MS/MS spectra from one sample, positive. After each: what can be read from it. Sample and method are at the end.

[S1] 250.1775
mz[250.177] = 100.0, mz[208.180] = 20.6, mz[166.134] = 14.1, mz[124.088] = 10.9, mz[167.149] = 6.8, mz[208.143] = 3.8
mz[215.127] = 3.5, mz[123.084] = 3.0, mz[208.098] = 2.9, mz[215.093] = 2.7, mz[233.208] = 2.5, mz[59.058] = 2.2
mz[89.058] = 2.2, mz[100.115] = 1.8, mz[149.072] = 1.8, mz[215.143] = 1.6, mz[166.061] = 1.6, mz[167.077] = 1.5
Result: Likely formula C13H25NO2 ([M+Na]+, ion C13H25NNaO2+). Another ion of the same compound would help confirm this. Observed at 0.1 min.

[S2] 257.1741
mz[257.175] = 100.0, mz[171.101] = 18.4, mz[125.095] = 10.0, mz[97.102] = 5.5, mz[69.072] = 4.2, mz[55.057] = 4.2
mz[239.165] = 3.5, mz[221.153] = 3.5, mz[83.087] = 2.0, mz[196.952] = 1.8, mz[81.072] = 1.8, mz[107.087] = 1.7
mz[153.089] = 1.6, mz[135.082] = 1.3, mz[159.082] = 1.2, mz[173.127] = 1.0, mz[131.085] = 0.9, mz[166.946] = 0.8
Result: The ion is C14H25O4+. Observed at 0.4 min.
Annotated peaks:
- 97.102 C7H13+
- 107.087 C8H11+
- 125.095 C8H13O+
- 131.085 C10H11+
- 171.101 C9H15O3+
- 221.153 C14H21O2+
- 239.165 C14H23O3+
- 257.175 precursor
Candidates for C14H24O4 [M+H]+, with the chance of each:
- 3,3-dimethyl-1,5-dioxacyclotetradecane-6,14-dione, CC1(C)COC(=O)CCCCCCCC(=O)OC1: 26%
- 1,7-dioxacyclohexadecane-8,16-dione, O=C1CCCCCCCC(=O)OCCCCCO1: 13%
- other: 61%

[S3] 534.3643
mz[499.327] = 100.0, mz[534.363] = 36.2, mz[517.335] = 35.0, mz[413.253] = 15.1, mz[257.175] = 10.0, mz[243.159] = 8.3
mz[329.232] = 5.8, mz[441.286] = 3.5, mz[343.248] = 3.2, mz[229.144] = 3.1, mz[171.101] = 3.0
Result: Tentative composition C27H52NO9+. Observed at 0.5 min.
Annotated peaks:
- 243.159 C13H23O4+
- 257.175 C14H25O4+
- 329.232 C18H33O5+
- 499.327 C27H47O8+
- 517.335 C27H49O9+
- 534.363 precursor

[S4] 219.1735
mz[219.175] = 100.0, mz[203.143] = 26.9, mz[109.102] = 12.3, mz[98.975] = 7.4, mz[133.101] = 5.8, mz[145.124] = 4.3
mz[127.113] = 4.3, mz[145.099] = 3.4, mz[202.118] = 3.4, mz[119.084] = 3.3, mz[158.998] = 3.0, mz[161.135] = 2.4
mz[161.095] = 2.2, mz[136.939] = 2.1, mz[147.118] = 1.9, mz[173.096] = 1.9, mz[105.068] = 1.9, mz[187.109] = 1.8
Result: The ion is C15H23O+. Observed at 0.6 min.
Annotated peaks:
- 109.102 C8H13+
- 127.113 C8H15O+
- 133.101 C10H13+
- 147.118 C11H15+
- 203.143 C14H19O+
- 219.175 precursor
Candidates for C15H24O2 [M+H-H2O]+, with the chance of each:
- 3,5-Di-tert-butyl-4-hydroxybenzyl alcohol, CC(C)(C)c1cc(CO)cc(C(C)(C)C)c1O: 30%
- other: 70%

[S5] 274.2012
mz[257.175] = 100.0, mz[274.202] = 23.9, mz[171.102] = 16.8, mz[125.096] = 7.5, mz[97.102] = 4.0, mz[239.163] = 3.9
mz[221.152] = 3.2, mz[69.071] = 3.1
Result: The ion is C14H28NO4+. Observed at 0.8 min.
Annotated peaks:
- 97.102 C7H13+
- 125.096 C8H13O+
- 171.102 C9H15O3+
- 257.175 C14H25O4+
- 274.202 precursor

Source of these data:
Source: Homo sapiens
Method: positive mode
Clinical group: Sudden Infant Death Syndrome
Material: postmortem serum
Study: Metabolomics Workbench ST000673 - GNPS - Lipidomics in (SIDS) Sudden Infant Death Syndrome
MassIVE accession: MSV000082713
